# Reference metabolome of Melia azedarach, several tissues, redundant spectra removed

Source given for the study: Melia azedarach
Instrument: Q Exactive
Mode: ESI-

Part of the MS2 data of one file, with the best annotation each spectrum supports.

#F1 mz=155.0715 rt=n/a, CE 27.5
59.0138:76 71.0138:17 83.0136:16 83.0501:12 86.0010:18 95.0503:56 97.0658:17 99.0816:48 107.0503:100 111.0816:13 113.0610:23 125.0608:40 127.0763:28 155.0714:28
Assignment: Ion formula C8H11O3-; adduct and structure open. Estimated probability 1.00.
Assigned peaks: 59.0138 C2H3O2-; 71.0138 C3H3O2-; 83.0136 C4H3O2-; 83.0501 C5H7O-; 95.0503 C6H7O-; 97.0658 C6H9O-; 99.0816 C6H11O-; 107.0503 C7H7O-; 111.0816 C7H11O-; 113.0610 C6H9O2-; 125.0608 C7H9O2-; 127.0763 C7H11O2-; 155.0714 C8H11O3- (precursor)

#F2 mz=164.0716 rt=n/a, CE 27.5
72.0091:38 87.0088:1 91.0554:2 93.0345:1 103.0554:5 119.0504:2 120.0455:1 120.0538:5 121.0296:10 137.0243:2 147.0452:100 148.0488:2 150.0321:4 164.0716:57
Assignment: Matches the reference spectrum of Phenylalanine. Formula C9H11NO2, ion [M-H]-, structure c1ccccc1CC(N)C(=O)O. Class: Carboxylic acids and derivatives.
Assigned peaks: 72.0091 C2H2NO2-; 119.0504 C8H7O-; 121.0296 C7H5O2-; 147.0452 C9H7O2-; 164.0716 C9H10NO2- (precursor)

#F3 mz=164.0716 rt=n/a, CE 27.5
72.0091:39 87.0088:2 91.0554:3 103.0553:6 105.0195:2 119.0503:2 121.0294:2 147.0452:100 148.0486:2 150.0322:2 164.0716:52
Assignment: C9H11NO2, seen as [M-H]-; assigned to Phenylalanine, NC(Cc1ccccc1)C(=O)O. Likely class: Carboxylic acids and derivatives. Estimated probability 0.97.
Possible structures for C9H11NO2 [M-H]- (probability): Phenylalanine, NC(Cc1ccccc1)C(=O)O (0.97); other (0.03)
Assigned peaks: 72.0091 C2H2NO2-; 103.0553 C8H7-; 147.0452 C9H7O2-; 164.0716 C9H10NO2- (precursor)

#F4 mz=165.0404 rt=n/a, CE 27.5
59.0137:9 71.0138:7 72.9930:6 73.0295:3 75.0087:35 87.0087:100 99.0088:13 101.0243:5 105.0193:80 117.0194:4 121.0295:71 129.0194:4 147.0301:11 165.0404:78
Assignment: Ion formula C5H9O6-; adduct and structure open. Likely class: Organooxygen compounds. Estimated probability 1.00.
Assigned peaks: 59.0137 C2H3O2-; 71.0138 C3H3O2-; 72.9930 C2HO3-; 75.0087 C2H3O3-; 87.0087 C3H3O3-; 99.0088 C4H3O3-; 101.0243 C4H5O3-; 105.0193 C3H5O4-; 129.0194 C5H5O4-; 147.0301 C5H7O5-; 165.0404 C5H9O6- (precursor)

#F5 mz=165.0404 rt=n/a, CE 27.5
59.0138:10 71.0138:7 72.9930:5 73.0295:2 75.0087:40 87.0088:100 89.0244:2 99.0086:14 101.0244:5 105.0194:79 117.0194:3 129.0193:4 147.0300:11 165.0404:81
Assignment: Ion formula C5H9O6-; adduct and structure open. Likely class: Organooxygen compounds. Estimated probability 1.00.
Assigned peaks: 59.0138 C2H3O2-; 71.0138 C3H3O2-; 72.9930 C2HO3-; 75.0087 C2H3O3-; 87.0088 C3H3O3-; 99.0086 C4H3O3-; 101.0244 C4H5O3-; 105.0194 C3H5O4-; 147.0300 C5H7O5-; 165.0404 C5H9O6- (precursor)

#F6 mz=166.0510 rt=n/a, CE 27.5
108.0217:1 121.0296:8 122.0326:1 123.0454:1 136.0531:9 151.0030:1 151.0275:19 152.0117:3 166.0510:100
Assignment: Likely formula C8H9NO3 ([M-H]-, ion C8H8NO3-). Likely class: Phenols. Estimated probability 1.00.
Possible structures for C8H9NO3 [M-H]- (probability): 4-ethyl-2-nitrophenol, CCc1ccc(O)c([N+](=O)[O-])c1 (0.16); other (0.84)
Assigned peaks: 121.0296 C7H5O2-; 123.0454 C7H7O2-; 151.0275 C7H5NO3-•; 166.0510 C8H8NO3- (precursor)

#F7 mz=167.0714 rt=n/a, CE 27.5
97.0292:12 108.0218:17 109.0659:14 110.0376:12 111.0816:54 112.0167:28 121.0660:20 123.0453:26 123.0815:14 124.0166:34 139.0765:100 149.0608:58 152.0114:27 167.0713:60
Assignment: Level 3: related to the [M-H]- ion of Terrein, CCCC1CC(=O)C(=O)C1=O, with +CH2 (+14.0157 Da). Likely C9H12O3, observed as [M-H]-. Probably one more CH2 (methylated form or homolog); the site is not known. The scaffold is a hypothesis.
Assigned peaks: 97.0292 C5H5O2-; 108.0218 C6H4O2-•; 109.0659 C7H9O-; 110.0376 C6H6O2-•; 111.0816 C7H11O-; 112.0167 C5H4O3-•; 121.0660 C8H9O-; 123.0453 C7H7O2-; 123.0815 C8H11O-; 124.0166 C6H4O3-•; 139.0765 C8H11O2-; 149.0608 C9H9O2-; 167.0713 C9H11O3- (precursor)

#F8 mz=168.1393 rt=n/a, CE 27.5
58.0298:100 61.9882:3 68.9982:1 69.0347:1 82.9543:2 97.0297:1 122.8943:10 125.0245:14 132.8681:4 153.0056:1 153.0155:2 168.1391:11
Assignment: Likely formula C10H19NO ([M-H]-, ion C10H18NO-). Estimated probability 0.97.
Assigned peaks: 58.0298 C2H4NO-; 168.1391 C10H18NO- (precursor)

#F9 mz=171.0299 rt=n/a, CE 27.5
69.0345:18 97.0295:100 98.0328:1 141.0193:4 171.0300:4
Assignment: Likely formula C7H8O5 ([M-H]-, ion C7H7O5-). Estimated probability 0.92.
Possible structures for C7H8O5 [M-H]- (probability): C=C1C(=O)OC2C(O)COC12O (0.09); O=C(O)C1=C(CO)C(=O)CCO1 (in silico) (0.04); other (0.87)
Assigned peaks: 69.0345 C4H5O-; 97.0295 C5H5O2-; 171.0300 C7H7O5- (precursor)

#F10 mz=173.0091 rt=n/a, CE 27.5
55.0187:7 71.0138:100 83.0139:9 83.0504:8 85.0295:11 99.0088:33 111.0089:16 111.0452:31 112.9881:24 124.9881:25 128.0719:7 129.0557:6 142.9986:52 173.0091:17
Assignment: C6H6O6, [M-H]-: Dehydroascorbic acid or an isomer (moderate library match). O=C1OC(C(O)CO)C(=O)C1=O. Compound class: Organoheterocyclic compounds > Lactones.
Assigned peaks: 55.0187 C3H3O-; 71.0138 C3H3O2-; 83.0139 C4H3O2-; 85.0295 C4H5O2-; 99.0088 C4H3O3-; 111.0089 C5H3O3-; 112.9881 C4HO4-; 142.9986 C5H3O5-; 173.0091 C6H5O6- (precursor)

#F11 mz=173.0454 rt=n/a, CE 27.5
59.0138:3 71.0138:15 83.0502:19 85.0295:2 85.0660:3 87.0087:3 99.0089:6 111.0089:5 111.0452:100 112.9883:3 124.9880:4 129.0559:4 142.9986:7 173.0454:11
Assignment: Ion formula C7H9O5-; adduct and structure open. Estimated probability 1.00.
Assigned peaks: 71.0138 C3H3O2-; 83.0502 C5H7O-; 99.0089 C4H3O3-; 111.0089 C5H3O3-; 111.0452 C6H7O2-; 129.0559 C6H9O3-; 142.9986 C5H3O5-; 173.0454 C7H9O5- (precursor)

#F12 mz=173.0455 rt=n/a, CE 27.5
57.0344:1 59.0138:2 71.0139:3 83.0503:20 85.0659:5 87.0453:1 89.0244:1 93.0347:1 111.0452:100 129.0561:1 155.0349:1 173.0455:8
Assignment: Likely formula C7H10O5 ([M-H]-, ion C7H9O5-). Estimated probability 0.99.
Assigned peaks: 83.0503 C5H7O-; 85.0659 C5H9O-; 111.0452 C6H7O2-; 173.0455 C7H9O5- (precursor)
